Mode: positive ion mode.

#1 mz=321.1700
m/z 321.1709 intensidad 100 [precursor], m/z 261.1497 intensidad 49 [C16H21O3+ loss of C2H4O2], m/z 303.1605 intensidad 49 [C18H23O4+ loss of H2O], m/z 215.1067 intensidad 43 [C14H15O2+], m/z 243.1380 intensidad 43 [C16H19O2+ loss of C2H6O3], m/z 187.1119 intensidad 42 [C13H15O+], m/z 201.1277 intensidad 41 [C14H17O+], m/z 275.1652 intensidad 38 [C17H23O3+ loss of CH2O2], m/z 159.1168 intensidad 37 [C12H15+], m/z 201.0907 intensidad 37 [C13H13O2+], m/z 261.1137 intensidad 36 [C15H17O4+ loss of C3H8O], m/z 173.0961 intensidad 35 [C12H13O+], m/z 229.1228 intensidad 34 [C15H17O2+ loss of C3H8O3], m/z 119.0859 intensidad 33 [C9H11+]
Interpretation: Composition C18H25O5+; not identified further. tR 8.2 min.

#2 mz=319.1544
m/z 319.1544 intensidad 100 [precursor], m/z 259.1325 intensidad 46 [C16H19O3+ loss of C2H4O2], m/z 273.1488 intensidad 45 [C17H21O3+ loss of CH2O2], m/z 301.1440 intensidad 41 [C18H21O4+ loss of H2O], m/z 171.1172 intensidad 36 [C13H15+], m/z 91.0549 intensidad 35 [C7H7+], m/z 213.1272 intensidad 34 [C15H17O+], m/z 157.1012 intensidad 34 [C12H13+], m/z 199.1122 intensidad 33 [C14H15O+], m/z 241.1222 intensidad 32 [C16H17O2+ loss of C2H6O3], m/z 185.0964 intensidad 29 [C13H13O+], m/z 159.1169 intensidad 29 [C12H15+], m/z 185.1325 intensidad 29 [C14H17+], m/z 245.1164 intensidad 29
Interpretation: Composition C18H23O5+; not identified further. tR 8.2 min.

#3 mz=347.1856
m/z 347.1870 intensidad 100 [precursor], m/z 329.1761 intensidad 64 [C20H25O4+ loss of H2O], m/z 241.1224 intensidad 53 [C16H17O2+], m/z 301.1812 intensidad 49 [C19H25O3+ loss of CH2O2], m/z 287.1293 intensidad 48 [C17H19O4+ loss of C3H8O], m/z 227.1072 intensidad 47 [C15H15O2+], m/z 287.1656 intensidad 46 [C18H23O3+ loss of C2H4O2], m/z 171.1168 intensidad 45 [C13H15+], m/z 255.1388 intensidad 40 [C17H19O2+ loss of C3H8O3], m/z 269.1541 intensidad 39 [C18H21O2+ loss of C2H6O3], m/z 157.1012 intensidad 38 [C12H13+], m/z 283.1701 intensidad 38 [C19H23O2+ loss of CH2O2 + H2O], m/z 119.0858 intensidad 37 [C9H11+], m/z 199.1122 intensidad 37 [C14H15O+]
Interpretation: Composition C20H27O5+; not identified further. tR 8.2 min.

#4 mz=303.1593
m/z 237.1121 intensidad 100 [C13H17O4+ loss of C5H6], m/z 303.1595 intensidad 87 [precursor], m/z 241.2357 intensidad 49, m/z 177.0913 intensidad 47 [C11H13O2+], m/z 243.1381 intensidad 46 [C16H19O2+ loss of C2H4O2], m/z 257.1537 intensidad 41 [C17H21O2+ loss of CH2O2], m/z 285.1489 intensidad 38 [C18H21O3+ loss of H2O], m/z 195.1014 intensidad 33 [C11H15O3+], m/z 163.0753 intensidad 33 [C10H11O2+], m/z 243.1008 intensidad 30, m/z 183.1169 intensidad 26 [C14H15+], m/z 205.0859 intensidad 26 [C12H13O3+ loss of C6H10O], m/z 173.0961 intensidad 26 [C12H13O+], m/z 157.1010 intensidad 25 [C12H13+]
Interpretation: Composition C18H23O4+; not identified further. tR 8.2 min.

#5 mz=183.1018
m/z 137.0961 intensidad 100 [C9H13O+ loss of CH2O2], m/z 123.0807 intensidad 98, m/z 95.0861 intensidad 64 [C7H11+ loss of C3H4O3], m/z 151.0754 intensidad 60 [C9H11O2+ loss of CH4O], m/z 183.1015 intensidad 55 [precursor], m/z 165.0911 intensidad 49 [C10H13O2+ loss of H2O], m/z 119.0859 intensidad 39 [C9H11+ loss of CH2O2 + H2O], m/z 81.0706 intensidad 31 [C6H9+], m/z 109.0652 intensidad 26 [C7H9O+ loss of C3H6O2], m/z 105.0704 intensidad 26 [C8H9+ loss of C2H6O3], m/z 109.1016 intensidad 20 [C8H13+ loss of C2H2O3], m/z 113.9640 intensidad 18, m/z 93.0705 intensidad 16 [C7H9+ loss of C3H6O3], m/z 131.9744 intensidad 16
Interpretation: Composition C10H15O3+; not identified further. tR 8.2 min.

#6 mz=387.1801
m/z 387.1812 intensidad 100 [precursor], m/z 119.0860 intensidad 42 [C9H11+], m/z 107.0863 intensidad 35 [C8H11+], m/z 95.0862 intensidad 35 [C7H11+], m/z 105.0706 intensidad 32 [C8H9+], m/z 135.0805 intensidad 31 [C9H11O+], m/z 341.1741 intensidad 29 [C21H25O4+ loss of CH2O2], m/z 93.0706 intensidad 28 [C7H9+], m/z 161.0965 intensidad 28 [C11H13O+], m/z 109.0654 intensidad 28 [C7H9O+], m/z 189.0909 intensidad 28 [C12H13O2+], m/z 145.1014 intensidad 26 [C11H13+], m/z 281.1537 intensidad 25 [C19H21O2+], m/z 309.1479 intensidad 25 [C20H21O3+ loss of C2H6O3]
Interpretation: Composition C22H27O6+; not identified further. tR 8.2 min.

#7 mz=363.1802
m/z 363.1812 intensidad 100 [precursor], m/z 345.1696 intensidad 72 [C20H25O5+ loss of H2O], m/z 285.1487 intensidad 58 [C18H21O3+ loss of C2H6O3], m/z 299.1651 intensidad 53 [C19H23O3+ loss of CH2O2 + H2O], m/z 303.1588 intensidad 52 [C18H23O4+ loss of C2H4O2], m/z 257.1541 intensidad 50 [C17H21O2+], m/z 229.1228 intensidad 48 [C15H17O2+], m/z 331.1548 intensidad 45 [C19H23O5+ loss of CH4O], m/z 317.1748 intensidad 44 [C19H25O4+ loss of CH2O2], m/z 119.0858 intensidad 43 [C9H11+], m/z 225.1277 intensidad 42 [C16H17O+], m/z 243.1380 intensidad 40 [C16H19O2+], m/z 243.1021 intensidad 39 [C15H15O3+], m/z 257.1182 intensidad 37 [C16H17O3+]
Interpretation: Likely formula C20H26O6 ([M+H]+, ion C20H27O6+). tR 8.3 min.

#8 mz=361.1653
m/z 361.1645 intensidad 100 [precursor], m/z 283.1330 intensidad 43 [C18H19O3+ loss of C2H6O3], m/z 343.1544 intensidad 40 [C20H23O5+ loss of H2O], m/z 301.1439 intensidad 40 [C18H21O4+ loss of C2H4O2], m/z 241.1233 intensidad 38 [C16H17O2+], m/z 315.1589 intensidad 36 [C19H23O4+ loss of CH2O2], m/z 255.1382 intensidad 32 [C17H19O2+], m/z 107.0859 intensidad 31 [C8H11+], m/z 119.0860 intensidad 29 [C9H11+], m/z 213.1280 intensidad 29 [C15H17O+], m/z 343.1917 intensidad 27, m/z 173.0964 intensidad 27 [C12H13O+], m/z 269.1183 intensidad 27 [C17H17O3+ loss of C3H8O3], m/z 187.1120 intensidad 26 [C13H15O+]
Interpretation: Likely formula C20H24O6 ([M+H]+, ion C20H25O6+). tR 8.3 min.

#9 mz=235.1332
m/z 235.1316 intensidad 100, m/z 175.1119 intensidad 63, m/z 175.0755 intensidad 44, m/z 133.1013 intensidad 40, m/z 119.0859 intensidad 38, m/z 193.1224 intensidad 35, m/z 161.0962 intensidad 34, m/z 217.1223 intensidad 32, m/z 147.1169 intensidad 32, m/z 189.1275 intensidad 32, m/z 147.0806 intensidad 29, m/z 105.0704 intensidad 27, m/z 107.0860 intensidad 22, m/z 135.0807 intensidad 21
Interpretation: No confident match or formula. tR 8.3 min.

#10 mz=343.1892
m/z 57.0709 intensidad 100 [C4H9+], m/z 243.0994 intensidad 60, m/z 343.1916 intensidad 59 [precursor], m/z 99.0446 intensidad 55 [C5H7O2+], m/z 98.9848 intensidad 51, m/z 143.0104 intensidad 46, m/z 55.0553 intensidad 41 [C4H7+], m/z 240.2327 intensidad 40, m/z 101.0967 intensidad 38 [C6H13O+], m/z 83.0864 intensidad 34 [C6H11+], m/z 95.0863 intensidad 32 [C7H11+], m/z 283.1338 intensidad 24 [C18H19O3+ loss of C3H8O], m/z 109.0654 intensidad 23 [C7H9O+], m/z 119.0860 intensidad 23 [C9H11+]
Interpretation: Composition C21H27O4+; not identified further. May be an in-source fragment. tR 8.3 min.

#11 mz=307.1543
m/z 307.1543 intensidad 100 [precursor], m/z 229.1224 intensidad 58 [C15H17O2+ loss of C2H6O3], m/z 247.1327 intensidad 58 [C15H19O3+ loss of C2H4O2], m/z 187.1121 intensidad 52 [C13H15O+], m/z 157.1223 intensidad 52 [C9H17O2+], m/z 289.1798 intensidad 47, m/z 289.1443 intensidad 45 [C17H21O4+ loss of H2O], m/z 159.1169 intensidad 43 [C12H15+], m/z 173.0963 intensidad 42 [C12H13O+], m/z 201.1275 intensidad 39 [C14H17O+], m/z 215.1065 intensidad 38 [C14H15O2+ loss of C3H8O3], m/z 159.0806 intensidad 36 [C11H11O+], m/z 275.1288 intensidad 36 [C16H19O4+ loss of CH4O], m/z 145.1013 intensidad 35 [C11H13+]
Interpretation: Composition C17H23O5+; not identified further. tR 8.3 min.

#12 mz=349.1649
m/z 349.1646 intensidad 100 [precursor], m/z 289.1438 intensidad 60 [C17H21O4+ loss of C2H4O2], m/z 91.0549 intensidad 57 [C7H7+], m/z 331.1539 intensidad 54 [C19H23O5+ loss of H2O], m/z 229.1221 intensidad 45 [C15H17O2+], m/z 271.1331 intensidad 43 [C17H19O3+ loss of C2H6O3], m/z 243.1380 intensidad 43 [C16H19O2+], m/z 303.1596 intensidad 43 [C18H23O4+ loss of CH2O2], m/z 119.0859 intensidad 41 [C9H11+], m/z 145.1014 intensidad 40 [C11H13+], m/z 215.1073 intensidad 36 [C14H15O2+], m/z 331.1914 intensidad 35, m/z 173.0961 intensidad 34 [C12H13O+], m/z 107.0861 intensidad 34 [C8H11+]
Interpretation: Likely formula C19H24O6 ([M+H]+, ion C19H25O6+). tR 8.3 min.

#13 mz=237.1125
m/z 163.0754 intensidad 100 [C10H11O2+ loss of C3H6O2], m/z 177.0911 intensidad 81 [C11H13O2+ loss of C2H4O2], m/z 237.1102 intensidad 47 [precursor], m/z 219.1379 intensidad 30, m/z 205.0861 intensidad 25 [C12H13O3+ loss of CH4O], m/z 135.0806 intensidad 24 [C9H11O+], m/z 121.0651 intensidad 23 [C8H9O+], m/z 149.0963 intensidad 23 [C10H13O+ loss of C3H4O3], m/z 131.0857 intensidad 23 [C10H11+], m/z 123.0808 intensidad 21, m/z 193.0861 intensidad 21 [C11H13O3+ loss of C2H4O], m/z 159.0806 intensidad 17 [C11H11O+ loss of C2H6O3], m/z 133.0650 intensidad 17 [C9H9O+], m/z 107.0860 intensidad 16 [C8H11+]
Interpretation: Composition C13H17O4+; not identified further. tR 8.3 min.

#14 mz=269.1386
m/z 195.1017 intensidad 100 [C11H15O3+ loss of C3H6O2], m/z 237.1123 intensidad 97 [C13H17O4+ loss of CH4O], m/z 177.0912 intensidad 82 [C11H13O2+ loss of C3H8O3], m/z 163.0755 intensidad 81 [C10H11O2+], m/z 121.0652 intensidad 63 [C8H9O+], m/z 149.0964 intensidad 62 [C10H13O+], m/z 209.1152 intensidad 55, m/z 123.0808 intensidad 52, m/z 191.1068 intensidad 50 [C12H15O2+ loss of C2H6O3], m/z 135.0808 intensidad 50 [C9H11O+], m/z 107.0860 intensidad 41 [C8H11+], m/z 121.1016 intensidad 40, m/z 95.0862 intensidad 32 [C7H11+], m/z 109.0654 intensidad 32 [C7H9O+]
Interpretation: Likely formula C14H20O5 ([M+H]+, ion C14H21O5+). tR 8.4 min.

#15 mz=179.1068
m/z 95.0498 intensidad 100 [C6H7O+ loss of C5H8O], m/z 179.1067 intensidad 96 [precursor], m/z 137.0962 intensidad 64 [C9H13O+ loss of C2H2O], m/z 133.1014 intensidad 50, m/z 119.0859 intensidad 43 [C9H11+ loss of C2H4O2], m/z 151.1119 intensidad 35 [C10H15O+ loss of CO], m/z 161.0962 intensidad 32 [C11H13O+ loss of H2O], m/z 105.0704 intensidad 25 [C8H9+ loss of C3H6O2], m/z 91.0549 intensidad 22 [C7H7+ loss of C4H8O2], m/z 93.0706 intensidad 21 [C7H9+ loss of C4H6O2], m/z 135.0807 intensidad 14 [C9H11O+ loss of C2H4O], m/z 107.0861 intensidad 13 [C8H11+ loss of C3H4O2], m/z 81.0706 intensidad 13 [C6H9+ loss of C5H6O2], m/z 95.0862 intensidad 13 [C7H11+ loss of C4H4O2]
Interpretation: Composition C11H15O2+; not identified further. tR 8.4 min.

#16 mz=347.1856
m/z 347.1857 intensidad 100 [precursor], m/z 329.1753 intensidad 42 [C20H25O4+ loss of H2O], m/z 287.1289 intensidad 32 [C17H19O4+ loss of C3H8O], m/z 119.0860 intensidad 31 [C9H11+], m/z 269.1537 intensidad 29 [C18H21O2+ loss of C2H6O3], m/z 227.1073 intensidad 28 [C15H15O2+], m/z 91.0549 intensidad 27 [C7H7+], m/z 287.1642 intensidad 27 [C18H23O3+ loss of C2H4O2], m/z 171.1167 intensidad 27 [C13H15+], m/z 301.1801 intensidad 26 [C19H25O3+ loss of CH2O2], m/z 241.1225 intensidad 25 [C16H17O2+], m/z 269.1181 intensidad 25 [C17H17O3+ loss of C3H10O2], m/z 157.1014 intensidad 25 [C12H13+], m/z 329.1389 intensidad 24
Interpretation: Composition C20H27O5+; not identified further. tR 8.4 min.

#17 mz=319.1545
m/z 319.1546 intensidad 100 [precursor], m/z 259.1329 intensidad 57 [C16H19O3+ loss of C2H4O2], m/z 171.1169 intensidad 45 [C13H15+], m/z 301.1436 intensidad 41 [C18H21O4+ loss of H2O], m/z 273.1489 intensidad 41 [C17H21O3+ loss of CH2O2], m/z 199.1118 intensidad 40 [C14H15O+], m/z 213.1272 intensidad 38 [C15H17O+], m/z 157.1012 intensidad 38 [C12H13+], m/z 107.0862 intensidad 34 [C8H11+], m/z 301.1799 intensidad 34, m/z 185.1324 intensidad 31 [C14H17+], m/z 241.1233 intensidad 31 [C16H17O2+ loss of C2H6O3], m/z 245.1163 intensidad 29, m/z 231.1381 intensidad 29 [C15H19O2+ loss of C3H4O3]
Interpretation: Composition C18H23O5+; not identified further. tR 8.4 min.

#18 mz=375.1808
m/z 375.1804 intensidad 100 [precursor], m/z 329.1758 intensidad 52 [C20H25O4+ loss of CH2O2], m/z 297.1490 intensidad 45 [C19H21O3+ loss of C2H6O3], m/z 357.1693 intensidad 43 [C21H25O5+ loss of H2O], m/z 315.1597 intensidad 42 [C19H23O4+ loss of C2H4O2], m/z 283.1331 intensidad 39 [C18H19O3+ loss of C3H8O3], m/z 255.1374 intensidad 38 [C17H19O2+], m/z 269.1528 intensidad 37, m/z 119.0857 intensidad 35 [C9H11+], m/z 107.0861 intensidad 34 [C8H11+], m/z 343.1564 intensidad 33 [C20H23O5+ loss of CH4O], m/z 133.1013 intensidad 32, m/z 81.0707 intensidad 30 [C6H9+], m/z 171.1168 intensidad 30 [C13H15+]
Interpretation: Composition C21H27O6+; not identified further. tR 8.4 min.

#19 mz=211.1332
m/z 95.0498 intensidad 100 [C6H7O+], m/z 151.1119 intensidad 80 [C10H15O+ loss of C2H4O2], m/z 137.0963 intensidad 75 [C9H13O+ loss of C3H6O2], m/z 179.1068 intensidad 68 [C11H15O2+ loss of CH4O], m/z 133.1014 intensidad 52, m/z 151.0756 intensidad 44 [C9H11O2+ loss of C3H8O], m/z 119.0859 intensidad 37 [C9H11+ loss of C3H8O3], m/z 109.0653 intensidad 36 [C7H9O+], m/z 211.1331 intensidad 35 [precursor], m/z 123.0808 intensidad 32, m/z 193.1228 intensidad 31 [C12H17O2+ loss of H2O], m/z 95.0862 intensidad 28 [C7H11+], m/z 93.0706 intensidad 27 [C7H9+], m/z 107.0861 intensidad 27 [C8H11+]
Interpretation: Composition C12H19O3+; not identified further. tR 8.4 min.

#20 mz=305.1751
m/z 305.1761 intensidad 100 [precursor], m/z 287.1656 intensidad 57 [C18H23O3+ loss of H2O], m/z 245.1171 intensidad 57 [C15H17O3+ loss of C3H8O], m/z 157.1015 intensidad 45 [C12H13+], m/z 199.1120 intensidad 41 [C14H15O+], m/z 245.1540 intensidad 41 [C16H21O2+ loss of C2H4O2], m/z 171.1170 intensidad 40 [C13H15+], m/z 185.0965 intensidad 40 [C13H13O+], m/z 259.1703 intensidad 39 [C17H23O2+ loss of CH2O2], m/z 217.1222 intensidad 35 [C14H17O2+ loss of C4H8O2], m/z 185.1327 intensidad 32 [C14H17+], m/z 159.1169 intensidad 32 [C12H15+], m/z 107.0860 intensidad 32 [C8H11+], m/z 231.1379 intensidad 31 [C15H19O2+ loss of C3H6O2]
Interpretation: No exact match. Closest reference: Damsin, C=C1C(=O)OC2C1CCC(C)C1CCC(=O)C12C ([M+H]+ 249.1485), shifted by +56.0262 (+C3H4O). Formula C18H24O4, [M+H]+. The link is tentative. tR 8.4 min.

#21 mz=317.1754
m/z 317.1758 intensidad 100 [precursor], m/z 257.1177 intensidad 42 [C16H17O3+ loss of C3H8O], m/z 271.1696 intensidad 40 [C18H23O2+ loss of CH2O2], m/z 257.1539 intensidad 39 [C17H21O2+ loss of C2H4O2], m/z 299.1647 intensidad 38 [C19H23O3+ loss of H2O], m/z 229.1225 intensidad 34 [C15H17O2+ loss of C4H8O2], m/z 243.1396 intensidad 32 [C16H19O2+ loss of C3H6O2], m/z 211.1125 intensidad 29 [C15H15O+], m/z 271.1338 intensidad 29 [C17H19O3+ loss of C2H6O], m/z 197.1330 intensidad 29 [C15H17+], m/z 197.0966 intensidad 28 [C14H13O+], m/z 119.0859 intensidad 26 [C9H11+], m/z 215.1066 intensidad 26 [C14H15O2+], m/z 157.1016 intensidad 25 [C12H13+]
Interpretation: Composition C19H25O4+; not identified further. tR 8.4 min.

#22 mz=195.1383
m/z 137.0962 intensidad 100 [C9H13O+ loss of C3H6O], m/z 121.1015 intensidad 70, m/z 195.1380 intensidad 47 [precursor], m/z 135.0806 intensidad 33 [C9H11O+ loss of C3H8O], m/z 177.1275 intensidad 31 [C12H17O+ loss of H2O], m/z 135.1170 intensidad 29 [C10H15+ loss of C2H4O2], m/z 107.0860 intensidad 28 [C8H11+ loss of C4H8O2], m/z 93.0706 intensidad 22 [C7H9+], m/z 149.1326 intensidad 21 [C11H17+ loss of CH2O2], m/z 119.0859 intensidad 18 [C9H11+ loss of C3H8O2], m/z 113.9641 intensidad 18, m/z 111.0809 intensidad 17 [C7H11O+ loss of C5H8O], m/z 131.9745 intensidad 14, m/z 109.1017 intensidad 13 [C8H13+ loss of C4H6O2]
Interpretation: Composition C12H19O2+; not identified further. tR 8.4 min.

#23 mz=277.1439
m/z 277.1444 intensidad 100 [precursor], m/z 217.1222 intensidad 59 [C14H17O2+ loss of C2H4O2], m/z 231.1382 intensidad 45 [C15H19O2+ loss of CH2O2], m/z 259.1333 intensidad 42 [C16H19O3+ loss of H2O], m/z 217.0861 intensidad 38 [C13H13O3+ loss of C3H8O], m/z 189.1276 intensidad 34 [C13H17O+ loss of C3H4O3], m/z 203.1071 intensidad 33 [C13H15O2+ loss of C3H6O2], m/z 157.1014 intensidad 32 [C12H13+], m/z 157.0498 intensidad 32 [C7H9O4+], m/z 171.1169 intensidad 32 [C13H15+], m/z 119.0859 intensidad 30 [C9H11+], m/z 161.0962 intensidad 30 [C11H13O+], m/z 189.0913 intensidad 30 [C12H13O2+ loss of C4H8O2], m/z 199.1119 intensidad 29 [C14H15O+ loss of C2H6O3]
Interpretation: Composition C16H21O4+; not identified further. tR 8.4 min.

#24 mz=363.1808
m/z 363.1797 intensidad 100 [precursor], m/z 345.1704 intensidad 73 [C20H25O5+ loss of H2O], m/z 285.1490 intensidad 66 [C18H21O3+ loss of C2H6O3], m/z 303.1598 intensidad 65 [C18H23O4+ loss of C2H4O2], m/z 257.1531 intensidad 51 [C17H21O2+], m/z 229.1220 intensidad 51 [C15H17O2+], m/z 243.1383 intensidad 51 [C16H19O2+], m/z 317.1756 intensidad 50 [C19H25O4+ loss of CH2O2], m/z 171.1174 intensidad 49 [C13H15+], m/z 95.0862 intensidad 48 [C7H11+], m/z 331.1541 intensidad 47 [C19H23O5+ loss of CH4O], m/z 257.1174 intensidad 46 [C16H17O3+], m/z 81.0708 intensidad 44 [C6H9+], m/z 123.0811 intensidad 44
Interpretation: Likely formula C20H26O6 ([M+H]+, ion C20H27O6+). tR 8.5 min.

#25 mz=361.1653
m/z 361.1655 intensidad 100 [precursor], m/z 301.1452 intensidad 46 [C18H21O4+ loss of C2H4O2], m/z 283.1345 intensidad 46 [C18H19O3+ loss of C2H6O3], m/z 343.1541 intensidad 39 [C20H23O5+ loss of H2O], m/z 107.0862 intensidad 38 [C8H11+], m/z 255.1386 intensidad 37 [C17H19O2+], m/z 119.0860 intensidad 34 [C9H11+], m/z 315.1606 intensidad 33 [C19H23O4+ loss of CH2O2], m/z 227.1077 intensidad 33 [C15H15O2+], m/z 241.1229 intensidad 32 [C16H17O2+], m/z 343.1890 intensidad 32, m/z 93.0706 intensidad 30 [C7H9+], m/z 269.1535 intensidad 29 [C18H21O2+ loss of C2H4O4], m/z 163.0755 intensidad 28 [C10H11O2+]
Interpretation: Composition C20H25O6+; not identified further. tR 8.5 min.

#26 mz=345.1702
m/z 345.1705 intensidad 100 [precursor], m/z 285.1488 intensidad 47 [C18H21O3+ loss of C2H4O2], m/z 327.1593 intensidad 40 [C20H23O4+ loss of H2O], m/z 99.0446 intensidad 38 [C5H7O2+], m/z 299.1646 intensidad 37 [C19H23O3+ loss of CH2O2], m/z 225.1293 intensidad 29 [C16H17O+], m/z 81.0707 intensidad 27 [C6H9+], m/z 93.0706 intensidad 26 [C7H9+], m/z 85.0293 intensidad 26 [C4H5O2+], m/z 95.0863 intensidad 26 [C7H11+], m/z 171.1164 intensidad 25, m/z 211.1124 intensidad 25 [C15H15O+], m/z 239.1441 intensidad 25 [C17H19O+], m/z 285.1126 intensidad 24 [C17H17O4+ loss of C3H8O]
Interpretation: Composition C20H25O5+; not identified further. tR 8.5 min.

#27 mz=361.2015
m/z 361.2029 intensidad 100 [precursor], m/z 241.1231 intensidad 94 [C16H17O2+], m/z 301.1440 intensidad 92 [C18H21O4+ loss of C3H8O], m/z 255.1384 intensidad 90 [C17H19O2+], m/z 343.1541 intensidad 89, m/z 283.1337 intensidad 87 [C18H19O3+ loss of C3H10O2], m/z 315.1597 intensidad 75 [C19H23O4+ loss of C2H6O], m/z 227.1069 intensidad 75 [C15H15O2+], m/z 329.1389 intensidad 69, m/z 283.1695 intensidad 67 [C19H23O2+ loss of C2H6O3], m/z 171.1170 intensidad 65 [C13H15+], m/z 105.0703 intensidad 65 [C8H9+], m/z 213.1284 intensidad 63 [C15H17O+], m/z 107.0859 intensidad 63 [C8H11+]
Interpretation: Composition C21H29O5+; not identified further. tR 8.5 min.

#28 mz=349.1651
m/z 349.1644 intensidad 100 [precursor], m/z 91.0549 intensidad 74 [C7H7+], m/z 257.1900 intensidad 55, m/z 215.1796 intensidad 54 [C16H23+], m/z 243.1381 intensidad 48 [C16H19O2+], m/z 229.1224 intensidad 47 [C15H17O2+], m/z 173.1328 intensidad 46 [C13H17+], m/z 119.0860 intensidad 46 [C9H11+], m/z 331.1544 intensidad 43 [C19H23O5+ loss of H2O], m/z 289.1442 intensidad 43 [C17H21O4+ loss of C2H4O2], m/z 271.1330 intensidad 41 [C17H19O3+ loss of C2H6O3], m/z 159.1170 intensidad 40 [C12H15+], m/z 107.0861 intensidad 40 [C8H11+], m/z 317.1390 intensidad 39 [C18H21O5+ loss of CH4O]
Interpretation: Composition C19H25O6+; not identified further. tR 8.5 min.

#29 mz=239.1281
m/z 239.1264 intensidad 100 [precursor], m/z 207.1016 intensidad 72 [C12H15O3+ loss of CH4O], m/z 179.1067 intensidad 70 [C11H15O2+ loss of C2H4O2], m/z 161.0961 intensidad 42 [C11H13O+ loss of C2H6O3], m/z 123.0807 intensidad 39, m/z 121.1014 intensidad 36, m/z 193.1223 intensidad 32 [C12H17O2+ loss of CH2O2], m/z 175.1118 intensidad 31 [C12H15O+ loss of CH2O2 + H2O], m/z 123.0443 intensidad 31 [C7H7O2+], m/z 111.0445 intensidad 28 [C6H7O2+], m/z 133.1013 intensidad 27, m/z 221.1169 intensidad 26 [C13H17O3+ loss of H2O], m/z 203.1067 intensidad 26 [C13H15O2+ loss of 2 H2O], m/z 119.0858 intensidad 25 [C9H11+]
Interpretation: Level 3: related to the [M+H]+ ion of Methyl jasmonate, CCC=CCC1C(=O)CCC1CC(=O)OC, with +O -H2 (+13.9793 Da). That gives C13H18O4 ([M+H]+). Treat the relationship as a lead only. tR 8.5 min.

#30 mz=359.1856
m/z 359.1867 intensidad 100 [precursor], m/z 341.1758 intensidad 44 [C21H25O4+ loss of H2O], m/z 299.1657 intensidad 40 [C19H23O3+ loss of C2H4O2], m/z 107.0861 intensidad 38 [C8H11+], m/z 211.1122 intensidad 35 [C15H15O+], m/z 93.0707 intensidad 34 [C7H9+], m/z 299.1294 intensidad 31 [C18H19O4+ loss of C3H8O], m/z 119.0857 intensidad 31 [C9H11+], m/z 327.1604 intensidad 30 [C20H23O4+ loss of CH4O], m/z 253.1239 intensidad 30 [C17H17O2+], m/z 313.1807 intensidad 30 [C20H25O3+ loss of CH2O2], m/z 81.0704 intensidad 30 [C6H9+], m/z 183.1178 intensidad 30 [C14H15+], m/z 157.1015 intensidad 29 [C12H13+]
Interpretation: Composition C21H27O5+; not identified further. tR 8.5 min.

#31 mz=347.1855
m/z 347.1856 intensidad 100 [precursor], m/z 329.1747 intensidad 64 [C20H25O4+ loss of H2O], m/z 301.1801 intensidad 45 [C19H25O3+ loss of CH2O2], m/z 241.1223 intensidad 44 [C16H17O2+], m/z 91.0547 intensidad 40 [C7H7+], m/z 287.1644 intensidad 35 [C18H23O3+ loss of C2H4O2], m/z 287.1283 intensidad 35 [C17H19O4+ loss of C3H8O], m/z 269.1541 intensidad 34 [C18H21O2+ loss of C2H6O3], m/z 171.1168 intensidad 33 [C13H15+], m/z 107.0859 intensidad 29 [C8H11+], m/z 95.0861 intensidad 29 [C7H11+], m/z 119.0859 intensidad 29 [C9H11+], m/z 159.1170 intensidad 29 [C12H15+], m/z 185.0962 intensidad 28 [C13H13O+]
Interpretation: Composition C20H27O5+; not identified further. tR 8.5 min.

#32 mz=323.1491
m/z 157.1222 intensidad 100 [C9H17O2+], m/z 323.1488 intensidad 77 [precursor], m/z 217.1223 intensidad 73 [C14H17O2+], m/z 203.1070 intensidad 67 [C13H15O2+], m/z 133.1013 intensidad 60, m/z 245.1168 intensidad 58 [C15H17O3+ loss of C2H6O3], m/z 263.1263 intensidad 54, m/z 305.1753 intensidad 54, m/z 123.0806 intensidad 54, m/z 119.0856 intensidad 53 [C9H11+], m/z 107.0861 intensidad 51 [C8H11+], m/z 121.1014 intensidad 50, m/z 93.0706 intensidad 49 [C7H9+], m/z 305.1392 intensidad 48 [C17H21O5+ loss of H2O]
Interpretation: Likely formula C17H22O6 ([M+H]+, ion C17H23O6+). tR 8.5 min.

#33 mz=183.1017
m/z 155.1066 intensidad 100 [C9H15O2+ loss of CO], m/z 123.0807 intensidad 47, m/z 95.0861 intensidad 41 [C7H11+ loss of C3H4O3], m/z 137.0961 intensidad 35 [C9H13O+ loss of CH2O2], m/z 109.1016 intensidad 27 [C8H13+ loss of C2H2O3], m/z 183.1013 intensidad 24 [precursor], m/z 109.0652 intensidad 14 [C7H9O+ loss of C3H6O2], m/z 81.0706 intensidad 13 [C6H9+], m/z 67.0551 intensidad 13 [C5H7+], m/z 113.9640 intensidad 12, m/z 131.9744 intensidad 11, m/z 95.0498 intensidad 10 [C6H7O+ loss of C4H8O2], m/z 165.0910 intensidad 10 [C10H13O2+ loss of H2O], m/z 119.0859 intensidad 8 [C9H11+ loss of CH2O2 + H2O]
Interpretation: Composition C10H15O3+; not identified further. tR 8.6 min.

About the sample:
Listed for the study as a whole: Synechococcus, environmental samples
MS platform: Q Exactive
Material: marine DOM
Method: Pos mode, MS2
Data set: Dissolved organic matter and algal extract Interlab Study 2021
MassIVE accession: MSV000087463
